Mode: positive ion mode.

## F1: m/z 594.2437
(127.0861, 110) C6H11N2O+
(132.1016, 125) C6H14NO2+
(138.0552, 999) C7H8NO2+
(155.0816, 248) C7H11N2O2+
(202.0532, 391)
(219.0797, 545)
(245.0769, 118) C9H13N2O6+
(277.0854, 126)
(284.1245, 155) C12H18N3O5+
(348.1230, 152) C13H22N3O6S+
(392.1132, 101) C14H22N3O8S+
(399.1512, 146)
(463.1482, 187)
(530.2457, 95)
Interpretation: C23H40N5O11S+; most likely C23H39N5O11S as [M+H]+. No structure assigned. Confidence 0.93. Eluted at 130 s.

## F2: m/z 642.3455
(70.0663, 77) C4H8N+
(115.0870, 120) C5H11N2O+
(198.1239, 216) C9H16N3O2+
(226.1189, 885) C10H16N3O3+
(227.1212, 109)
(258.1087, 73) C10H16N3O5+
(355.1613, 400)
(356.1637, 85)
(357.1768, 159) C14H29O10+
(375.1879, 97) C15H27N4O7+
(455.2148, 165) C20H31N4O8+
(472.2405, 999) C20H34N5O8+
(473.2433, 245)
(525.2674, 59) C23H37N6O8+
Interpretation: C28H48N7O10+; most likely C28H47N7O10 as [M+H]+. No structure assigned. Likely class: Polypeptides. Confidence 0.97. Eluted at 165 s.
Chance of each structure for C28H47N7O10 [M+H]+: CCC(C)C(NC(=O)CN)C(=O)N1CCCC1C(=O)NC(CCC(N)=O)C(=O)NC(CCC(=O)O)C(=O)NC(C(=O)O)C(C)C (in silico) (0.10); none of these (0.90)

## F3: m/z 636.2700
(167.0818, 117) C8H11N2O2+
(185.0920, 120) C8H13N2O3+
(196.0607, 349) C9H10NO4+
(213.0866, 111) C7H11N5O3+•
(217.1338, 999) C13H17N2O+
(218.1367, 142)
(245.1287, 567) C14H17N2O2+
(246.1319, 95)
(259.0747, 239)
(263.1392, 175) C14H19N2O3+
(277.0852, 451)
(314.1704, 181) C18H24N3S+
(360.1925, 401)
(521.2069, 111) C24H33N4O7S+
Interpretation: C29H42N5O9S+; most likely C29H41N5O9S as [M+H]+. No structure assigned. Likely class: Polypeptides. Confidence 0.96. Eluted at 170 s.
Chance of each structure for C29H41N5O9S [M+H]+: CS(=O)CCC(NC(=O)C(N)CCC(=O)O)C(=O)N1CCCC1C(=O)NC(Cc1ccccc1)C(=O)N1CCCC1C(=O)O (in silico) (0.22); none of these (0.78)

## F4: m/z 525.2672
(70.0662, 75) C4H8N+
(86.0970, 67) C5H12N+
(110.0709, 22)
(115.0868, 25)
(130.0503, 79) C5H8NO3+
(147.0765, 342) C5H11N2O3+
(148.0803, 23)
(226.1187, 35)
(227.1031, 133) C10H15N2O4+
(244.1296, 999) C10H18N3O4+
(245.1328, 119)
(314.1703, 24)
Interpretation: Composition C23H37N6O8+; not identified further. Confidence 0.94. Eluted at 159 s.

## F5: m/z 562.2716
(72.0815, 189) C4H10N+
(86.0967, 394) C5H12N+
(142.1225, 178) C8H16NO+
(173.1284, 946) C8H17N2O2+
(187.1084, 277) C8H15N2O3+
(187.1444, 615) C9H19N2O2+
(197.1287, 999) C10H17N2O2+
(201.1228, 429)
(215.1028, 594) C9H15N2O4+
(215.1393, 655) C10H19N2O3+
(249.0720, 903) C8H13N2O7+
(296.1977, 349) C15H26N3O3+
(316.1503, 172)
(348.1400, 322)
Interpretation: C23H40N5O11+; most likely C23H39N5O11 as [M+H]+. No structure assigned. Confidence 0.97. Eluted at 142 s.

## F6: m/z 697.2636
(185.0942, 37) C5H14FN2O4+
(245.0780, 53)
(324.1545, 55)
(332.1446, 139)
(354.1293, 54)
(453.1959, 263)
(454.1914, 49)
(568.2238, 221)
(569.2236, 49)
(622.0359, 65)
(649.2364, 38) C32H38ClF2N3O7+•
(679.2538, 150) C33H39ClF3N4O6+ loss of H2O
(680.2424, 48)
(697.2660, 999) C33H41ClF3N4O7+ (precursor)
Interpretation: Formula C33H40ClF3N4O7 ([M+H]+), rings plus double bonds: 14. No structure assigned. Eluted at 121 s.

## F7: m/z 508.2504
(86.0968, 139) C5H12N+
(110.0715, 999) C5H8N3+
(120.0814, 75) C8H10N+
(209.1037, 116) C9H13N4O2+
(213.1233, 80) C10H17N2O3+
(227.1138, 542)
(228.1180, 72)
(244.1646, 69)
(310.1751, 70)
(391.2101, 369) C18H27N6O4+
(392.2105, 87)
(419.2024, 171)
(437.2115, 76)
(508.2523, 471) C22H34N7O7+ (precursor)
Interpretation: C22H34N7O7+; most likely C22H33N7O7 as [M+H]+. No structure assigned. Likely class: Polypeptides. Confidence 0.90. Eluted at 146 s.
Chance of each structure for C22H33N7O7 [M+H]+: CCC(C)C(NC(=O)CNC(=O)C1CCC(=O)N1)C(=O)NC(Cc1cnc[nH]1)C(=O)NC(C)C(=O)O (in silico) (0.21); none of these (0.79)

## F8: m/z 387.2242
(70.0666, 189)
(84.0822, 31)
(110.0716, 59) C5H8N3+
(116.0701, 41) C5H10NO2+
(129.1031, 67) C6H13N2O+
(131.0822, 264) C5H11N2O2+
(132.0997, 30)
(136.0758, 28)
(159.0771, 51) C6H11N2O3+
(173.0917, 36)
(183.1486, 51)
(187.1091, 51) C8H15N2O3+
(229.1544, 999) C11H21N2O3+
(230.1586, 131)
Interpretation: C17H31N4O6+; most likely C17H30N4O6 as [M+H]+. No structure assigned. Likely class: Polypeptides. Confidence 0.95. Eluted at 135 s.
Chance of each structure for C17H30N4O6 [M+H]+: CC(C)CC(NC(=O)C1CCCN1C(=O)C(C)NC(=O)C(N)CO)C(=O)O (in silico) (0.05); CCC(C)C(NC(=O)C1CCCN1C(=O)C(C)NC(=O)C(N)CO)C(=O)O (in silico) (0.05); none of these (0.90)

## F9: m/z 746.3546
(147.1131, 59) C6H15N2O2+
(217.1337, 461) C13H17N2O+
(218.1368, 67)
(226.1552, 147) C11H20N3O2+
(244.1658, 768) C11H22N3O3+
(245.1684, 100)
(259.0750, 136)
(292.1294, 60) C14H18N3O4+
(356.1280, 88)
(475.2000, 98)
(488.2869, 137)
(682.3557, 615)
(683.3592, 244)
(746.3546, 999) C35H52N7O9S+ (precursor)
Interpretation: C35H52N7O9S+; most likely C35H51N7O9S as [M+H]+. No structure assigned. Likely class: Polypeptides. Confidence 0.96. Eluted at 162 s.
Chance of each structure for C35H51N7O9S [M+H]+: CS(=O)CCC(NC(=O)C1CCC(=O)N1)C(=O)N1CCCC1C(=O)NC(Cc1ccccc1)C(=O)N1CCCC1C(=O)NC(CCCCN)C(=O)O (in silico) (0.20); none of these (0.80)

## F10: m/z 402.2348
(72.0820, 242) C4H10N+
(86.0971, 279) C5H12N+
(116.0353, 38)
(129.1024, 421) C6H13N2O+
(133.0609, 999) C4H9N2O3+
(134.0646, 61)
(143.1178, 144) C7H15N2O+
(157.0971, 122) C7H13N2O2+
(171.1127, 441) C8H15N2O2+
(172.1167, 50)
(215.1022, 58)
(232.1297, 122) C9H18N3O4+
(270.1818, 53) C13H24N3O3+
(289.1494, 55)
Interpretation: C17H32N5O6+; most likely C17H31N5O6 as [M+H]+. No structure assigned. Confidence 1.00. Eluted at 96 s.
Chance of each structure for C17H31N5O6 [M+H]+: CC(C)CC(N)C(=O)NCC(=O)NC(C(=O)NC(CC(N)=O)C(=O)O)C(C)C (in silico) (0.07); CCC(C)C(N)C(=O)NCC(=O)NC(C(=O)NC(CC(N)=O)C(=O)O)C(C)C (in silico) (0.06); none of these (0.87)

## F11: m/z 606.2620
(102.0558, 138) C4H8NO2+
(140.0708, 163) C7H10NO2+
(168.0655, 119) C8H10NO3+
(185.0929, 144) C8H13N2O3+
(203.1030, 999) C8H15N2O4+
(217.0818, 662) C8H13N2O5+
(231.0973, 728) C7H13N5O4+•
(243.1348, 316) C11H19N2O4+
(245.0770, 869) C9H13N2O6+
(328.1143, 147) C13H18N3O7+
(346.1251, 744) C13H20N3O8+
(347.1279, 128)
(376.1717, 148) C15H26N3O8+
(475.1665, 218)
Interpretation: C24H40N5O13+; most likely C24H39N5O13 as [M+H]+. No structure assigned. Confidence 0.99. Eluted at 143 s.
Chance of each structure for C24H39N5O13 [M+H]+: CCC(C)C(NC(=O)C(CCC(=O)O)NC(=O)C(CC(=O)O)NC(=O)C(CCC(=O)O)NC(=O)C(N)C(C)O)C(=O)O (in silico) (0.06); CC(C)CC(NC(=O)C(CCC(=O)O)NC(=O)C(CC(=O)O)NC(=O)C(CCC(=O)O)NC(=O)C(N)C(C)O)C(=O)O (in silico) (0.04); none of these (0.90)

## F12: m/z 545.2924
(70.0664, 84) C4H8N+
(119.0814, 284) C4H11N2O2+
(153.1028, 59) C8H13N2O+
(171.1146, 76)
(195.0759, 135) C7H9N5O2+•
(199.1071, 78)
(202.1200, 106) C8H16N3O3+
(213.0870, 87) C9H13N2O4+
(215.1391, 999) C10H19N2O3+
(216.1429, 123)
(230.1135, 783) C9H16N3O4+
(231.1156, 73)
(316.1873, 240) C14H26N3O5+
(331.1610, 189)
Interpretation: C23H41N6O9+; most likely C23H40N6O9 as [M+H]+. No structure assigned. Confidence 0.99. Eluted at 100 s.
Chance of each structure for C23H40N6O9 [M+H]+: CC(C)C(NC(=O)C1CCCN1C(=O)C(NC(=O)C(CCC(N)=O)NC(=O)C(N)C(C)O)C(C)O)C(=O)O (in silico) (0.22); none of these (0.78)

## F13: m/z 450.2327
(138.0515, 45)
(169.0577, 36)
(182.0471, 29)
(225.1221, 208) C9H18N2NaO3+
(266.1131, 81)
(276.1685, 52)
(304.1615, 39)
(322.1739, 619)
(323.1781, 127)
(405.2103, 526)
(406.2155, 127)
(433.2067, 146) C19H30N4NaO6+ loss of NH3
(434.2130, 72)
(450.2324, 999) C19H33N5NaO6+ (precursor)
Interpretation: C19H33N5NaO6+; most likely C19H33N5O6 as [M+Na]+. No structure assigned. Confidence 0.96. Eluted at 90 s.
Chance of each structure for C19H33N5O6 [M+Na]+: CC(C)CC(NC(=O)C(C)N)C(=O)N1CCCC1C(=O)NC(CCC(N)=O)C(=O)O (in silico) (0.14); CCC(C)C(NC(=O)C(C)N)C(=O)N1CCCC1C(=O)NC(CCC(N)=O)C(=O)O (in silico) (0.05); none of these (0.81)

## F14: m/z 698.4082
(183.1495, 413) C10H19N2O+
(211.1440, 533) C11H19N2O2+
(217.1182, 656) C9H17N2O4+
(229.1550, 164) C11H21N2O3+
(268.1649, 239) C11H20N6O2+•
(294.1814, 244) C15H24N3O3+
(312.1918, 999)
(313.1945, 158)
(314.1712, 152) C14H24N3O5+
(318.1674, 420)
(383.2296, 156)
(415.2188, 140)
(482.2970, 259) C22H44NO10+
(528.3035, 575) C24H42N5O8+
Interpretation: C32H56N7O10+; most likely C32H55N7O10 as [M+H]+. No structure assigned. Confidence 0.96. Eluted at 164 s.

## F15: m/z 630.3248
(129.1026, 58) C6H13N2O+
(147.0766, 165) C5H11N2O3+
(227.1030, 57) C10H15N2O4+
(240.1345, 71) C11H18N3O3+
(244.1298, 999) C10H18N3O4+
(245.1325, 143)
(337.1879, 28)
(359.2090, 29)
(369.1927, 62)
(387.2029, 72)
(391.1983, 98) C19H27N4O5+
(392.2002, 26)
(484.2567, 36)
(630.3257, 225) C30H44N7O8+ (precursor)
Interpretation: C30H44N7O8+; most likely C30H43N7O8 as [M+H]+. No structure assigned. Likely class: Polypeptides. Confidence 0.99. Eluted at 157 s.
Chance of each structure for C30H43N7O8 [M+H]+: NCCCCC(NC(=O)C1CCC(=O)N1)C(=O)NC(Cc1ccccc1)C(=O)N1CCCC1C(=O)NC(CCC(N)=O)C(=O)O (in silico) (0.23); none of these (0.77)

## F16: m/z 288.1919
(69.0703, 50) C5H9+
(70.0665, 32)
(72.0817, 96) C4H10N+
(86.0974, 999) C5H12N+
(87.1002, 59)
(118.0864, 203) C5H12NO2+
(120.0801, 27)
(129.1022, 335) C6H13N2O+
(130.1052, 29)
(143.1182, 84) C7H15N2O+
(157.0981, 41) C7H13N2O2+
(171.1130, 50) C8H15N2O2+
(175.1079, 153) C7H15N2O3+
(215.1389, 71) C10H19N2O3+ loss of C3H7NO
Interpretation: C13H26N3O4+; most likely C13H25N3O4 as [M+H]+. No structure assigned. Confidence 0.98. Eluted at 149 s.
Chance of each structure for C13H25N3O4 [M+H]+: Ile-Gly-Val, CCC(C)C(N)C(=O)NCC(=O)NC(C(=O)O)C(C)C (0.14); none of these (0.86)

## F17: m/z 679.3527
(110.0713, 334) C5H8N3+
(147.0768, 85) C5H11N2O3+
(155.0936, 203) C6H11N4O+
(244.1292, 643) C10H18N3O4+
(249.0996, 239) C11H13N4O3+
(266.1250, 705)
(267.1303, 117)
(305.1381, 177) C15H19N3O4+•
(323.1485, 341) C14H15N10+
(373.2004, 102) C18H25N6O3+
(408.2339, 484)
(436.2303, 869) C18H34N3O9+
(437.2322, 202)
(679.3517, 999) C29H47N10O9+ (precursor)
Interpretation: C29H47N10O9+; most likely C29H46N10O9 as [M+H]+. No structure assigned. Likely class: Polypeptides. Confidence 0.99. Eluted at 89 s.
Chance of each structure for C29H46N10O9 [M+H]+: CC(C)CC(NC(=O)CNC(=O)C(CCC(N)=O)NC(=O)C(N)Cc1cnc[nH]1)C(=O)N1CCCC1C(=O)NC(CCC(N)=O)C(=O)O (0.46); CCC(C)C(NC(=O)CNC(=O)C(CCC(N)=O)NC(=O)C(N)Cc1cnc[nH]1)C(=O)N1CCCC1C(=O)NC(CCC(N)=O)C(=O)O (in silico) (0.05); none of these (0.49)

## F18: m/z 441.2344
(70.0664, 244)
(116.0709, 328) C5H10NO2+
(147.0763, 280) C5H11N2O3+
(169.1340, 999) C9H17N2O+
(170.1388, 143)
(173.1286, 120) C8H17N2O2+
(197.1292, 604) C10H17N2O2+
(198.1309, 75)
(201.1243, 84) C9H17N2O3+
(227.1026, 706) C10H15N2O4+
(228.1066, 70)
(230.1128, 192)
(244.1299, 450) C10H18N3O4+
(326.1718, 266) C15H24N3O5+
Interpretation: C20H33N4O7+; most likely C20H32N4O7 as [M+H]+. No structure assigned. Confidence 0.99. Eluted at 94 s.
Chance of each structure for C20H32N4O7 [M+H]+: CC(C)C(NC(=O)C1CCCN1)C(=O)NC(CCC(=O)O)C(=O)N1CCCC1C(=O)O (in silico) (0.14); none of these (0.86)

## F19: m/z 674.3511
(70.0662, 58) C4H8N+
(147.0763, 105) C5H11N2O3+
(215.1393, 199) C10H19N2O3+
(227.1024, 51)
(233.1293, 175) C13H17N2O2+
(244.1295, 999) C10H18N3O4+
(245.1186, 140) C15H17O3+
(261.1241, 101) C14H17N2O3+
(268.1658, 65) C13H22N3O3+
(272.1590, 73)
(332.1450, 57) C25H18N+
(385.2439, 68) C17H37O9+
(504.2465, 173) C24H34N5O7+
(505.2416, 59) C23H33N6O7+
Interpretation: C32H48N7O9+; most likely C32H47N7O9 as [M+H]+. No structure assigned. Confidence 0.99. Eluted at 159 s.
Chance of each structure for C32H47N7O9 [M+H]+: CC(N)C(=O)NC(C(=O)N1CCCC1C(=O)NC(Cc1ccc(O)cc1)C(=O)N1CCCC1C(=O)NC(CCC(N)=O)C(=O)O)C(C)C (0.13); CCC(C)C(NC(=O)CN)C(=O)N1CCCC1C(=O)NC(Cc1ccc(O)cc1)C(=O)N1CCCC1C(=O)NC(CCC(N)=O)C(=O)O (in silico) (0.05); none of these (0.82)

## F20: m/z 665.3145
(136.0759, 214) C8H10NO+
(201.1235, 112) C9H17N2O3+
(203.1027, 999) C8H15N2O4+
(204.1052, 107)
(207.1130, 92) C11H15N2O2+
(217.1200, 72)
(229.1182, 775) C10H17N2O4+
(230.1216, 89)
(244.1285, 78)
(300.1564, 627) C13H22N3O5+
(301.1555, 93) C17H21N2O3+
(314.1718, 111) C14H24N3O5+
(366.1674, 86) C17H24N3O6+
(435.2231, 158) C20H35O10+
Interpretation: C30H45N6O11+; most likely C30H44N6O11 as [M+H]+. No structure assigned. Likely class: Polypeptides. Confidence 0.96. Eluted at 154 s.
Chance of each structure for C30H44N6O11 [M+H]+: CC(C)CC(N)C(=O)NC(CC(=O)O)C(=O)NC(C)C(=O)NC(Cc1ccc(O)cc1)C(=O)N1CCCC1C(=O)NC(CO)C(=O)O (in silico) (0.17); none of these (0.83)

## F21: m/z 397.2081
(70.0660, 592) C4H8N+
(86.0971, 377) C5H12N+
(110.0728, 141)
(116.0717, 247) C5H10NO2+
(127.0862, 142) C6H11N2O+
(129.1019, 128) C6H13N2O+
(143.1188, 356) C7H15N2O+
(171.1129, 195) C8H15N2O2+
(183.1493, 494) C10H19N2O+
(185.1292, 133) C9H17N2O2+
(212.1042, 129) C9H14N3O3+
(229.1549, 999) C11H21N2O3+
(230.1601, 133)
(266.1137, 128) C12H16N3O4+
Interpretation: C18H29N4O6+; most likely C18H28N4O6 as [M+H]+. No structure assigned. Likely class: Polypeptides. Confidence 0.91. Eluted at 166 s.
Chance of each structure for C18H28N4O6 [M+H]+: CCC(C)C(NC(=O)C1CCCN1C(=O)CNC(=O)C1CCC(=O)N1)C(=O)O (in silico) (0.11); CC(C)CC(NC(=O)C1CCCN1C(=O)CNC(=O)C1CCC(=O)N1)C(=O)O (in silico) (0.04); none of these (0.85)

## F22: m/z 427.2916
(70.0662, 145) C4H8N+
(72.0816, 43) C4H10N+
(86.0971, 93) C5H12N+
(169.1336, 48) C9H17N2O+
(185.1650, 136) C10H21N2O+
(213.1601, 24)
(215.1392, 999) C10H19N2O3+
(216.1427, 109)
Interpretation: C21H39N4O5+; most likely C21H38N4O5 as [M+H]+. No structure assigned. Likely class: Polypeptides. Confidence 0.98. Eluted at 172 s.
Chance of each structure for C21H38N4O5 [M+H]+: CC(C)CC(NC(=O)C(N)C(C)C)C(=O)N1CCCC1C(=O)NC(C(=O)O)C(C)C (0.15); CCC(C)C(NC(=O)C(N)C(C)C)C(=O)N1CCCC1C(=O)NC(C(=O)O)C(C)C (in silico) (0.07); none of these (0.78)

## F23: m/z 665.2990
(171.0763, 132) C7H11N2O3+
(173.1317, 197)
(189.0871, 542) C7H13N2O4+
(199.0719, 165) C8H11N2O4+
(217.0829, 999) C8H13N2O5+
(312.1546, 163)
(346.1249, 417)
(415.1472, 579)
(416.1490, 111)
(433.1530, 364) C11H25N6O12+
(500.2431, 110)
(518.2397, 153) C25H34N4O8+•
(528.2322, 243) C22H34N5O10+
(622.0283, 366)
Interpretation: C26H45N6O14+; most likely C26H44N6O14 as [M+H]+. No structure assigned. Likely class: Polypeptides. Confidence 0.92. Eluted at 103 s.

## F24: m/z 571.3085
(70.0663, 82) C4H8N+
(133.0609, 71) C4H9N2O3+
(197.1282, 71) C10H17N2O2+
(213.0872, 140) C9H13N2O4+
(215.1391, 482) C10H19N2O3+
(216.1417, 55)
(217.1326, 28)
(225.1228, 35)
(230.1135, 999) C9H16N3O4+
(231.1165, 109)
(243.1342, 220) C11H19N2O4+
(244.1361, 34)
(329.1823, 57)
(428.2151, 42) C18H30N5O7+
Interpretation: C25H43N6O9+; most likely C25H42N6O9 as [M+H]+. No structure assigned. Likely class: Polypeptides. Confidence 0.99. Eluted at 150 s.
Chance of each structure for C25H42N6O9 [M+H]+: CCC(C)C(NC(=O)C(N)CCC(=O)O)C(=O)NC(C(=O)N1CCCC1C(=O)NC(CC(N)=O)C(=O)O)C(C)C (0.49); none of these (0.51)

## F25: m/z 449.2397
(70.0667, 311)
(72.0815, 57) C4H10N+
(84.0826, 66)
(86.0970, 76) C5H12N+
(110.0720, 69) C5H8N3+
(129.1021, 141) C6H13N2O+
(136.0754, 55) C8H10NO+
(143.1178, 227) C7H15N2O+
(182.0818, 57) C9H12NO3+
(199.1083, 59) C9H15N2O3+
(201.1231, 64) C9H17N2O3+
(263.1061, 61)
(279.1344, 999) C14H19N2O4+
(280.1365, 170)
Interpretation: C22H33N4O6+; most likely C22H32N4O6 as [M+H]+. No structure assigned. Confidence 0.92. Eluted at 153 s.

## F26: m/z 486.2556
(70.0667, 155)
(101.0225, 90)
(129.0674, 132)
(136.0396, 90) C7H6NO2+
(147.0759, 75)
(164.0350, 67) C8H6NO3+
(171.0758, 199) C5H9N5O2+•
(182.0446, 605) C8H8NO4+
(183.1509, 111)
(199.0714, 69) C8H11N2O4+
(203.1034, 75) C8H15N2O4+
(229.1545, 999)
(240.1011, 65)
(263.0701, 66)
Interpretation: C21H36N5O8+; most likely C21H35N5O8 as [M+H]+. No structure assigned. Confidence 0.96. Eluted at 127 s.

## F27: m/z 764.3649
(196.0600, 144) C7H8N4O3+•
(215.1390, 135) C10H19N2O3+
(217.1336, 331) C13H17N2O+
(226.1550, 114) C11H20N3O2+
(244.1654, 631)
(259.0743, 115)
(277.0852, 434)
(488.2866, 382)
(489.2892, 102)
(493.2115, 102) C22H37O10S+
(521.2054, 133)
(700.3658, 391)
(701.3694, 161)
(764.3649, 999) C35H54N7O10S+ (precursor)
Interpretation: C35H54N7O10S+; most likely C35H53N7O10S as [M+H]+. No structure assigned. Confidence 0.95. Eluted at 148 s.

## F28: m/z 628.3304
(70.0664, 69)
(155.0815, 293) C7H11N2O2+
(186.1238, 235) C8H16N3O2+
(187.0720, 104) C7H11N2O4+
(214.1188, 66) C9H16N3O3+
(243.1345, 174) C11H19N2O4+
(256.1303, 87) C11H18N3O4+
(284.1245, 548) C12H18N3O5+
(285.1273, 76)
(302.1351, 84) C12H20N3O6+
(318.1665, 76) C13H24N3O6+
(397.2088, 56)
(415.2194, 999) C18H31N4O7+
(416.2217, 228)
Interpretation: C27H46N7O10+; most likely C27H45N7O10 as [M+H]+. No structure assigned. Confidence 0.99. Eluted at 163 s.
Chance of each structure for C27H45N7O10 [M+H]+: CCC(C)C(NC(=O)C(CCC(=O)O)NC(=O)CNC(=O)C1CCCN1C(=O)C(NC(=O)C(N)CC(N)=O)C(C)C)C(=O)O (in silico) (0.08); CC(C)CC(NC(=O)C(CCC(=O)O)NC(=O)CNC(=O)C1CCCN1C(=O)C(NC(=O)C(N)CC(N)=O)C(C)C)C(=O)O (in silico) (0.03); none of these (0.89)

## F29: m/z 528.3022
(70.0662, 187) C4H8N+
(171.1134, 131) C8H15N2O2+
(183.1493, 999) C10H19N2O+
(184.1521, 141)
(199.1078, 180) C9H15N2O3+
(211.1443, 663) C11H19N2O2+
(212.1470, 100)
(215.1392, 87) C10H19N2O3+
(217.1187, 925) C9H17N2O4+
(218.1210, 94)
(312.1920, 423) C15H26N3O4+
(313.1975, 90)
(318.1662, 357) C13H24N3O6+
(528.3022, 86) C24H42N5O8+ (precursor)
Interpretation: C24H42N5O8+; most likely C24H41N5O8 as [M+H]+. No structure assigned. Likely class: Polypeptides. Confidence 0.97. Eluted at 140 s.
Chance of each structure for C24H41N5O8 [M+H]+: CC(C)CC(NC(=O)C1CCCN1)C(=O)NC(C(=O)N1CCCC1C(=O)NC(C(=O)O)C(C)O)C(C)O (in silico) (0.13); CCC(C)C(NC(=O)C1CCCN1)C(=O)NC(C(=O)N1CCCC1C(=O)NC(C(=O)O)C(C)O)C(C)O (in silico) (0.05); none of these (0.82)

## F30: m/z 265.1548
(70.0665, 104)
(72.0821, 359)
(86.0961, 81) C5H12N+
(103.0550, 80) C8H7+
(110.0713, 58)
(120.0811, 999) C8H10N+
(121.0847, 107)
(129.1034, 67) C6H13N2O+
(130.0650, 118) C9H8N+
(132.0444, 84) C8H6NO+
(147.1149, 60)
(157.0762, 61)
(166.0860, 155) C9H12NO2+ loss of C5H9NO
(244.1651, 73)
Interpretation: C14H21N2O3+; most likely C14H20N2O3 as [M+H]+. No structure assigned. Likely class: Carboxylic acids and derivatives. Confidence 0.96. Eluted at 141 s.

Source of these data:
MS platform: impact HD
Sample: medium: LB; run type: medium control; extract: methanol-water (4:1)
Data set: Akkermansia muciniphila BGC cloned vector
Keywords: Gut microbiome, Akkermansia muciniphila
